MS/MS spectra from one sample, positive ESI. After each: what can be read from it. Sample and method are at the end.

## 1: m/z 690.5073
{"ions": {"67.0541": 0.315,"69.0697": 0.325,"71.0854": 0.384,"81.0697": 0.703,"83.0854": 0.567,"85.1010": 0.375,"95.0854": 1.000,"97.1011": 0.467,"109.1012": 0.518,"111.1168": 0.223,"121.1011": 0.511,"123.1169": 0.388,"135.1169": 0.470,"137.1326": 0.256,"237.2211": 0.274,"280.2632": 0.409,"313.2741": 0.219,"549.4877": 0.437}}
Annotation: Composition C37H73NO8P+; not identified further. Class: Glycerophospholipids. Estimated probability 1.00. Elutes at 22.1 min.
Peak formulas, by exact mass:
- 67.0541 = C5H7+
- 69.0697 = C5H9+
- 71.0854 = C5H11+
- 81.0697 = C6H9+
- 83.0854 = C6H11+
- 85.1010 = C6H13+
- 95.0854 = C7H11+
- 97.1011 = C7H13+
- 109.1012 = C8H13+
- 111.1168 = C8H15+
- 121.1011 = C9H13+
- 123.1169 = C9H15+
- 135.1169 = C10H15+
- 137.1326 = C10H17+
- 237.2211 = C16H29O+
- 280.2632 = C18H34NO+
- 313.2741 = C19H37O3+
- 549.4877 = C35H65O4+

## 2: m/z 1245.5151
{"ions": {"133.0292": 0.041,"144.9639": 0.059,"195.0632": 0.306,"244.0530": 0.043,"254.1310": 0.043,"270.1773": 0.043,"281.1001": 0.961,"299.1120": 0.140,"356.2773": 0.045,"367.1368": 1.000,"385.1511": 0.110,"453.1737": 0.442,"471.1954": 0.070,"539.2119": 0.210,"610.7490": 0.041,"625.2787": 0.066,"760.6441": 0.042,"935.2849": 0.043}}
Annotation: C56H86NaO29+; most likely C56H86O29 as [M+Na]+. No structure assigned. Estimated probability 0.91. Elutes at 19.0 min.
Candidates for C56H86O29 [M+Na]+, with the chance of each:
- CC(O)CC(=O)OC(C)CC(=O)OC(C)CC(=O)OC(C)CC(=O)OC(C)CC(=O)OC(C)CC(=O)OC(C)CC(=O)OC(C)CC(=O)OC(C)CC(=O)OC(C)CC(=O)OC(C)CC(=O)OC(C)CC(=O)OC(C)CC(=O)OC(C)CC(=O)O (in silico): 22%
- not listed: 78%
Peak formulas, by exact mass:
- 133.0292 = C8H5O2+
- 195.0632 = C8H12NaO4+
- 281.1001 = C12H18NaO6+
- 299.1120 = C14H19O7+
- 367.1368 = C16H24NaO8+
- 453.1737 = C20H30NaO10+
- 471.1954 = C33H27O3+

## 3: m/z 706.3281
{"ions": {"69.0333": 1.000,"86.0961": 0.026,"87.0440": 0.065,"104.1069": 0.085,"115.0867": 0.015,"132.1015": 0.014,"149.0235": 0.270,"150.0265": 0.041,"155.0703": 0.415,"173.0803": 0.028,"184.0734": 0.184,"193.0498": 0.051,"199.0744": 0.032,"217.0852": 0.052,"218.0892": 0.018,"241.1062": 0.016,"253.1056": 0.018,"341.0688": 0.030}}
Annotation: C32H52NO16+; most likely C32H48O16 as [M+NH4]+. No structure assigned. This ion alone may not settle the call. Estimated probability 0.91. Elutes at 18.7 min.
Peak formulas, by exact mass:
- 69.0333 = C4H5O+
- 87.0440 = C4H7O2+
- 149.0235 = C8H5O3+
- 155.0703 = C8H11O3+
- 184.0734 = C9H12O4+•
- 193.0498 = C10H9O4+
- 217.0852 = C13H13O3+

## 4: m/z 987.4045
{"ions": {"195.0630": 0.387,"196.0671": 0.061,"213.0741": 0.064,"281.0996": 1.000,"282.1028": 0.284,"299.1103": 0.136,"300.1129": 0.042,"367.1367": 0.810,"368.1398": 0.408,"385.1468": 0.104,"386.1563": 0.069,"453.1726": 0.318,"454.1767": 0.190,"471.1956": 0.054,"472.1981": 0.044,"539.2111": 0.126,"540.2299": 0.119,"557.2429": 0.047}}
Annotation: C44H68NaO23+; most likely C44H68O23 as [M+Na]+. No structure assigned. Estimated probability 0.92. Elutes at 18.2 min.
Candidates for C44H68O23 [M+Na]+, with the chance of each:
- CC(O)CC(=O)OC(C)CC(=O)OC(C)CC(=O)OC(C)CC(=O)OC(C)CC(=O)OC(C)CC(=O)OC(C)CC(=O)OC(C)CC(=O)OC(C)CC(=O)OC(C)CC(=O)OC(C)CC(=O)O (in silico): 22%
- not listed: 78%
Peak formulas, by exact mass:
- 195.0630 = C8H12NaO4+
- 213.0741 = C8H14NaO5+
- 281.0996 = C12H18NaO6+
- 299.1103 = C12H20NaO7+
- 367.1367 = C16H24NaO8+
- 368.1398 = C25H20O3+•
- 385.1468 = C16H26NaO9+
- 453.1726 = C20H30NaO10+
- 454.1767 = C29H26O5+•
- 471.1956 = C33H27O3+

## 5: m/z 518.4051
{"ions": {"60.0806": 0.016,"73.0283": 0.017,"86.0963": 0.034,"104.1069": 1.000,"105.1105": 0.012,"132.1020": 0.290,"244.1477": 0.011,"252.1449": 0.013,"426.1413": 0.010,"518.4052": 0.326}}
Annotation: Composition C28H56NO7+; not identified further. Estimated probability 0.98. Elutes at 18.7 min.
Peak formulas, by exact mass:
- 104.1069 = C5H14NO+
- 132.1020 = C6H14NO2+
- 518.4052 = C28H56NO7+ (precursor)

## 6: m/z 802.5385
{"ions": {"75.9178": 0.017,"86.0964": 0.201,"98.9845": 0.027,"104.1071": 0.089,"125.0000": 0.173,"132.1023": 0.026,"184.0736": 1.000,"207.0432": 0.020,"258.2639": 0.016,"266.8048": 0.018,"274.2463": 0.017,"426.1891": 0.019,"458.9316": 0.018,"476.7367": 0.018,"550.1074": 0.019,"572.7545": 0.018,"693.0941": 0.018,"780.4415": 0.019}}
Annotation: phosphatidylcholine; PC 38:8; C46H76NO8P; [M+H]+. Elutes at 21.8 min.
Peak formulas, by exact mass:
- 86.0964 = C5H12N+
- 104.1071 = C5H14NO+
- 125.0000 = C2H6O4P+
- 184.0736 = C5H15NO4P+

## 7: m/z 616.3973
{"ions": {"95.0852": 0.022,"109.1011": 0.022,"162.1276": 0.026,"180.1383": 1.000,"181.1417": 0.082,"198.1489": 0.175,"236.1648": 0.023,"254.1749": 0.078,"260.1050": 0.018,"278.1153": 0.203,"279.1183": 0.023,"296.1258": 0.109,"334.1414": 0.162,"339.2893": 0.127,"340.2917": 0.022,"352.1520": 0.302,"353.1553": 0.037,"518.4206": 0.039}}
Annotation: Precursor ion composition C32H59NO8P+; no structure assigned. Elutes at 20.5 min.
Peak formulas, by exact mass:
- 180.1383 = C11H18NO+
- 198.1489 = C11H20NO2+
- 254.1749 = C14H24NO3+
- 278.1153 = C11H21NO5P+
- 296.1258 = C11H23NO6P+
- 334.1414 = C14H25NO6P+
- 339.2893 = C21H39O3+
- 352.1520 = C14H27NO7P+

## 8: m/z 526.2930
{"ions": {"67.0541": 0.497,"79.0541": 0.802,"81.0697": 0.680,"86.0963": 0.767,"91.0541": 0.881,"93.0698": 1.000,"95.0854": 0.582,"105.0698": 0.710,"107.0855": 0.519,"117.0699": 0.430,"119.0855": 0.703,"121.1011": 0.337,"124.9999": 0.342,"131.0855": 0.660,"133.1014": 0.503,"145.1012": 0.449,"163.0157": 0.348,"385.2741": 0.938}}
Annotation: Composition C27H45NO7P+; not identified further. Class: Glycerophospholipids. Estimated probability 1.00. Elutes at 17.7 min.
Peak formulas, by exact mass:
- 67.0541 = C5H7+
- 79.0541 = C6H7+
- 81.0697 = C6H9+
- 86.0963 = C5H12N+
- 91.0541 = C7H7+
- 93.0698 = C7H9+
- 95.0854 = C7H11+
- 105.0698 = C8H9+
- 107.0855 = C8H11+
- 117.0699 = C9H9+
- 119.0855 = C9H11+
- 121.1011 = C9H13+
- 124.9999 = C2H6O4P+
- 131.0855 = C10H11+
- 133.1014 = C10H13+
- 145.1012 = C11H13+
- 163.0157 = C5H8O4P+
- 385.2741 = C25H37O3+

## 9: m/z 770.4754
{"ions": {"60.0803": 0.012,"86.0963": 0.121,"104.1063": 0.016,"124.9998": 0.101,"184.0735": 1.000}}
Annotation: Lipid: PC 36:10 (C44H68NO8P, [M+H]+). Elutes at 20.9 min.
Peak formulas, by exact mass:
- 86.0963 = C5H12N+
- 124.9998 = C2H6O4P+
- 184.0735 = C5H15NO4P+

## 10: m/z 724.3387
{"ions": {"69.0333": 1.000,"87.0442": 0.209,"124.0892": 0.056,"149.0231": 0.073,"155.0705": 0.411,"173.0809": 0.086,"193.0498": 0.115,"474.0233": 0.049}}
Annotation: C32H54NO17+; most likely C32H50O17 as [M+NH4]+. No structure assigned. Estimated probability 0.95. Elutes at 15.9 min.
Candidates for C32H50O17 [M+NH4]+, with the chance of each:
- CC(O)CC(=O)OC(C)CC(=O)OC(C)CC(=O)OC(C)CC(=O)OC(C)CC(=O)OC(C)CC(=O)OC(C)CC(=O)OC(C)CC(=O)O (in silico): 23%
- not listed: 77%
Peak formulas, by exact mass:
- 69.0333 = C4H5O+
- 87.0442 = C4H7O2+
- 149.0231 = C8H5O3+
- 155.0705 = C8H11O3+
- 173.0809 = C8H13O4+
- 193.0498 = C10H9O4+

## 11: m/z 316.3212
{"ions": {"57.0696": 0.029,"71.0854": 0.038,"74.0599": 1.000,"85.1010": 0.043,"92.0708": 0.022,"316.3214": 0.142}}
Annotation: Composition C19H42NO2+; not identified further. Estimated probability 1.00. Elutes at 17.5 min.
Peak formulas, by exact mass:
- 74.0599 = C3H8NO+
- 85.1010 = C6H13+
- 316.3214 = C19H42NO2+ (precursor)

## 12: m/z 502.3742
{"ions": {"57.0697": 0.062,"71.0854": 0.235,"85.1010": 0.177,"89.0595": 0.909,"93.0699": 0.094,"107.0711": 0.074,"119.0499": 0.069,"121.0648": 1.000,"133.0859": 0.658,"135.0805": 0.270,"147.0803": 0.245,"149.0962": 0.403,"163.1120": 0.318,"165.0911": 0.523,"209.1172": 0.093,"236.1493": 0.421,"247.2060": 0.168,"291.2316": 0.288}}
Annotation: Composition C27H52NO7+; not identified further. Estimated probability 1.00. Elutes at 19.6 min.
Peak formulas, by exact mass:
- 57.0697 = C4H9+
- 71.0854 = C5H11+
- 85.1010 = C6H13+
- 93.0699 = C7H9+
- 107.0711 = C4H11O3+
- 119.0499 = C8H7O+
- 121.0648 = C8H9O+
- 135.0805 = C9H11O+
- 147.0803 = C10H11O+
- 149.0962 = C10H13O+
- 163.1120 = C11H15O+
- 165.0911 = C10H13O2+
- 209.1172 = C12H17O3+
- 236.1493 = C10H22NO5+
- 247.2060 = C17H27O+

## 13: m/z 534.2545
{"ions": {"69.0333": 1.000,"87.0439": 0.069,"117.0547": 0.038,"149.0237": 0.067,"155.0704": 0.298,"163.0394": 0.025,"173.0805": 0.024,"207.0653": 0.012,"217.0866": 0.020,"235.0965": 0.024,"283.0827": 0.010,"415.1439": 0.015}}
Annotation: C24H40NO12+; most likely C24H36O12 as [M+NH4]+. No structure assigned. Estimated probability 0.85. Elutes at 17.1 min.
Candidates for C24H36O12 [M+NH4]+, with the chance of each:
- CC1CC(=O)OC(C)CC(=O)OC(C)CC(=O)OC(C)CC(=O)OC(C)CC(=O)OC(C)CC(=O)O1: 41%
- not listed: 59%
Peak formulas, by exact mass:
- 69.0333 = C4H5O+
- 87.0439 = C4H7O2+
- 149.0237 = C8H5O3+
- 155.0704 = C8H11O3+

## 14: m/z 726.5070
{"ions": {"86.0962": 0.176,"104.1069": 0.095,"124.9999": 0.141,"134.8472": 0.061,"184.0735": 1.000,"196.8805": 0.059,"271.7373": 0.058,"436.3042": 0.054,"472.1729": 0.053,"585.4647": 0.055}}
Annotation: [M+H]+ of PC 32:4, C40H72NO8P (rule-based lipid annotation). Elutes at 21.8 min.
Peak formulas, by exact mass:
- 86.0962 = C5H12N+
- 104.1069 = C5H14NO+
- 124.9999 = C2H6O4P+
- 184.0735 = C5H15NO4P+
- 585.4647 = C34H66O5P+

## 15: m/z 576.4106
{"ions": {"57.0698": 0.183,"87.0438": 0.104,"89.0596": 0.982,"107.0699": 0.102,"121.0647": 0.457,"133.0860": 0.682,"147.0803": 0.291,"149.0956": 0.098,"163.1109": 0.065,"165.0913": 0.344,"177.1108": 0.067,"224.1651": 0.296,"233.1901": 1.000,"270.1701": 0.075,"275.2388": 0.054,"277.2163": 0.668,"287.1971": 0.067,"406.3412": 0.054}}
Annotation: Composition C30H58NO9+; not identified further. Estimated probability 1.00. Elutes at 18.7 min.
Peak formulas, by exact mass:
- 57.0698 = C4H9+
- 87.0438 = C4H7O2+
- 89.0596 = C4H9O2+
- 107.0699 = C4H11O3+
- 121.0647 = C8H9O+
- 133.0860 = C6H13O3+
- 147.0803 = C10H11O+
- 149.0956 = C10H13O+
- 163.1109 = C11H15O+
- 165.0913 = C10H13O2+
- 224.1651 = C13H22NO2+
- 233.1901 = C16H25O+
- 270.1701 = C14H24NO4+
- 277.2163 = C18H29O2+

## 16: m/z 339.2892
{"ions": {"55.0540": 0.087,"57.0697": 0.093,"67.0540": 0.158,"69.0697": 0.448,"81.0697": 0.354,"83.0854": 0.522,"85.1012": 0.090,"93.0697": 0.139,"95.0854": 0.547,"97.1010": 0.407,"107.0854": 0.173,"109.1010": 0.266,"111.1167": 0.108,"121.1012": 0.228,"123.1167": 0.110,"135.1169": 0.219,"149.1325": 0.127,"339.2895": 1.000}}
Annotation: Composition C21H39O3+; not identified further. Estimated probability 1.00. Elutes at 24.9 min.
Peak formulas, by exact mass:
- 55.0540 = C4H7+
- 57.0697 = C4H9+
- 67.0540 = C5H7+
- 69.0697 = C5H9+
- 81.0697 = C6H9+
- 83.0854 = C6H11+
- 85.1012 = C6H13+
- 93.0697 = C7H9+
- 95.0854 = C7H11+
- 97.1010 = C7H13+
- 107.0854 = C8H11+
- 109.1010 = C8H13+
- 111.1167 = C8H15+
- 121.1012 = C9H13+
- 123.1167 = C9H15+
- 135.1169 = C10H15+
- 149.1325 = C11H17+
- 339.2895 = C21H39O3+ (precursor)

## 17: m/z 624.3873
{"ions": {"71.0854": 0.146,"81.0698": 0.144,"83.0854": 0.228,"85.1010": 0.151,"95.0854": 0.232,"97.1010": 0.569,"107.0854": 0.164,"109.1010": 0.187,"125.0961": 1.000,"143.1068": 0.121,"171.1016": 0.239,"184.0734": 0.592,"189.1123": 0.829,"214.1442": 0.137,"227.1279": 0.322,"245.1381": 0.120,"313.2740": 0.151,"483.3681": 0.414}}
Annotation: Composition C30H59NO10P+; not identified further. Estimated probability 1.00. Elutes at 19.3 min.
Peak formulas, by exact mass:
- 71.0854 = C5H11+
- 81.0698 = C6H9+
- 83.0854 = C6H11+
- 85.1010 = C6H13+
- 95.0854 = C7H11+
- 97.1010 = C7H13+
- 107.0854 = C8H11+
- 109.1010 = C8H13+
- 125.0961 = C8H13O+
- 143.1068 = C8H15O2+
- 171.1016 = C9H15O3+
- 184.0734 = C5H15NO4P+
- 189.1123 = C9H17O4+
- 214.1442 = C11H20NO3+
- 227.1279 = C12H19O4+
- 245.1381 = C12H21O5+
- 313.2740 = C19H37O3+
- 483.3681 = C28H51O6+

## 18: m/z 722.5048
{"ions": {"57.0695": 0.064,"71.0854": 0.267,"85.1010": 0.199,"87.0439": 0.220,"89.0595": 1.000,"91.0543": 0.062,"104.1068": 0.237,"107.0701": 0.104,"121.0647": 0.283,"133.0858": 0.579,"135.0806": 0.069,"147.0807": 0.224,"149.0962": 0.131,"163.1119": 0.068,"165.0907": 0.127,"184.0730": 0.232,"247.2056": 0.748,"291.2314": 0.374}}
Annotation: Composition C37H72NO12+; not identified further. Estimated probability 0.98. Elutes at 19.3 min.
Peak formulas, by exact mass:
- 57.0695 = C4H9+
- 71.0854 = C5H11+
- 85.1010 = C6H13+
- 87.0439 = C4H7O2+
- 89.0595 = C4H9O2+
- 91.0543 = C7H7+
- 107.0701 = C4H11O3+
- 121.0647 = C8H9O+
- 133.0858 = C6H13O3+
- 135.0806 = C9H11O+
- 147.0807 = C10H11O+
- 149.0962 = C10H13O+
- 163.1119 = C11H15O+
- 165.0907 = C10H13O2+
- 184.0730 = C9H12O4+•
- 247.2056 = C17H27O+
- 291.2314 = C19H31O2+

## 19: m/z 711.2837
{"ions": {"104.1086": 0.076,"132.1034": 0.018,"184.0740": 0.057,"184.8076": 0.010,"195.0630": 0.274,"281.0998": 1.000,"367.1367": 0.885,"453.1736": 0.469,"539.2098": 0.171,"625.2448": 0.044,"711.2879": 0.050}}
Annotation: Composition C32H48NaO16+; not identified further. Estimated probability 0.99. Elutes at 18.7 min.
Peak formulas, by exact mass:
- 195.0630 = C8H12NaO4+
- 281.0998 = C12H18NaO6+
- 367.1367 = C16H24NaO8+
- 453.1736 = C20H30NaO10+
- 539.2098 = C24H36NaO12+
- 625.2448 = C28H42NaO14+ (C4H6O2 lost)
- 711.2879 = C32H48NaO16+ (precursor)

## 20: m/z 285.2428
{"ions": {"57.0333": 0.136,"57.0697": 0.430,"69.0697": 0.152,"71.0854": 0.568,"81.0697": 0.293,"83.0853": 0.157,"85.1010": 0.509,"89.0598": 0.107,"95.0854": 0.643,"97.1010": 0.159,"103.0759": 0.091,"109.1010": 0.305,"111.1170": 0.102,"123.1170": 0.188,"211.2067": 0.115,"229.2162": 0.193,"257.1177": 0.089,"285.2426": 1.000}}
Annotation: Composition C17H33O3+; not identified further. Estimated probability 1.00. Elutes at 23.1 min.
Peak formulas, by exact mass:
- 57.0333 = C3H5O+
- 57.0697 = C4H9+
- 69.0697 = C5H9+
- 71.0854 = C5H11+
- 81.0697 = C6H9+
- 83.0853 = C6H11+
- 85.1010 = C6H13+
- 95.0854 = C7H11+
- 97.1010 = C7H13+
- 103.0759 = C5H11O2+
- 109.1010 = C8H13+
- 111.1170 = C8H15+
- 123.1170 = C9H15+
- 229.2162 = C14H29O2+ (C3H4O lost)
- 285.2426 = C17H33O3+ (precursor)

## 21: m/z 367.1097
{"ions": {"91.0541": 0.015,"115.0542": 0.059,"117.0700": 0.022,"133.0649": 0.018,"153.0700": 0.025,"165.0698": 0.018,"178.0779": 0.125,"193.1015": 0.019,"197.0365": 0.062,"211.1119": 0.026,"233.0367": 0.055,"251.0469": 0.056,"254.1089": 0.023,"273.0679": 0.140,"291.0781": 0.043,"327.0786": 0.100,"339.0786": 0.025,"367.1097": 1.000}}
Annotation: C21H20O4P+; most likely C21H19O4P as [M+H]+. No structure assigned. Estimated probability 0.94. Elutes at 19.7 min.
Candidates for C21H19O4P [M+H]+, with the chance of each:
- diphenyl (4-prop-1-en-2-ylphenyl) phosphate, C=C(C)c1ccc(OP(=O)(Oc2ccccc2)Oc2ccccc2)cc1: 8%
- CC=Cc1ccc(OP(=O)(Oc2ccccc2)Oc2ccccc2)cc1 (in silico): 4%
- diphenyl (2-prop-2-enylphenyl) phosphate, C=CCc1ccccc1OP(=O)(Oc1ccccc1)Oc1ccccc1: 3%
- not listed: 85%
Peak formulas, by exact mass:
- 91.0541 = C7H7+
- 115.0542 = C9H7+
- 117.0700 = C9H9+
- 133.0649 = C9H9O+
- 153.0700 = C12H9+
- 165.0698 = C13H9+
- 178.0779 = C14H10+•
- 193.1015 = C15H13+
- 197.0365 = C9H10O3P+
- 211.1119 = C15H15O+
- 233.0367 = C12H10O3P+
- 251.0469 = C12H12O4P+
- 254.1089 = C20H14+•
- 273.0679 = C15H14O3P+ (C6H6O lost)
- 291.0781 = C15H16O4P+ (C6H4 lost)
- 327.0786 = C18H16O4P+ (C3H4 lost)
- 339.0786 = C19H16O4P+ (C2H4 lost)
- 367.1097 = C21H20O4P+ (precursor)

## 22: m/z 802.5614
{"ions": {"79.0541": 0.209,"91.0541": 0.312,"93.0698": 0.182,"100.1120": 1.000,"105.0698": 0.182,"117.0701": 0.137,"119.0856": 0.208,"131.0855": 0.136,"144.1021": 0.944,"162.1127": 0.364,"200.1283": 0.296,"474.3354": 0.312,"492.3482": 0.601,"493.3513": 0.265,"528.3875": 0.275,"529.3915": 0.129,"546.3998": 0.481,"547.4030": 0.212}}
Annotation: Lipid: DGTS 40:11 (C50H75NO7, [M+H]+). Sum composition; the individual chains are not resolved. Elutes at 20.1 min.
Peak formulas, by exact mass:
- 79.0541 = C6H7+
- 91.0541 = C7H7+
- 93.0698 = C7H9+
- 100.1120 = C6H14N+
- 105.0698 = C8H9+
- 117.0701 = C9H9+
- 119.0856 = C9H11+
- 131.0855 = C10H11+
- 144.1021 = C7H14NO2+
- 162.1127 = C7H16NO3+
- 200.1283 = C10H18NO3+
- 474.3354 = C32H44NO2+
- 492.3482 = C32H46NO3+

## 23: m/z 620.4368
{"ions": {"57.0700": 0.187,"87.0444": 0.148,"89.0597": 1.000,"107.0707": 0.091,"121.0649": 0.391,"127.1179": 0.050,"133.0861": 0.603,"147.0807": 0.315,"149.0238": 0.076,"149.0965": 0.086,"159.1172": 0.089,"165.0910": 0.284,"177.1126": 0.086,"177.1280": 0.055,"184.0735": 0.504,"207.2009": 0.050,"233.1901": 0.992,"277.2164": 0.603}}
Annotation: Best formula C32H58O10 as [M+NH4]+; not identified further. Elutes at 18.8 min.
Peak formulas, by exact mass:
- 57.0700 = C4H9+
- 87.0444 = C4H7O2+
- 89.0597 = C4H9O2+
- 107.0707 = C4H11O3+
- 121.0649 = C8H9O+
- 133.0861 = C6H13O3+
- 147.0807 = C10H11O+
- 149.0238 = C8H5O3+
- 149.0965 = C10H13O+
- 159.1172 = C12H15+
- 165.0910 = C10H13O2+
- 177.1126 = C8H17O4+
- 177.1280 = C12H17O+
- 184.0735 = C9H12O4+•
- 233.1901 = C16H25O+
- 277.2164 = C18H29O2+

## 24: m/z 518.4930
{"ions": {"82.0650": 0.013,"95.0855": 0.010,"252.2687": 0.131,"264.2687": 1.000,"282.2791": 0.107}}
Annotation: Fragments are those of a ceramide. Mass fits Cer 18:1;O2/16:1, C34H65NO3, as [M+H-H2O]+. Double-bond positions are not determined. Elutes at 24.5 min.
Peak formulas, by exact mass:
- 252.2687 = C17H34N+
- 264.2687 = C18H34N+
- 282.2791 = C18H36NO+

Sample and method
Source given for the study: environmental samples
Mass spectrometer: Q Exactive
Preparation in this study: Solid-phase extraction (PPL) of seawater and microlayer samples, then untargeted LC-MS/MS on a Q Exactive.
Extract: solid-phase extraction (PPL)
Setting: seaspray mesocosm
Material: total organic matter
Title: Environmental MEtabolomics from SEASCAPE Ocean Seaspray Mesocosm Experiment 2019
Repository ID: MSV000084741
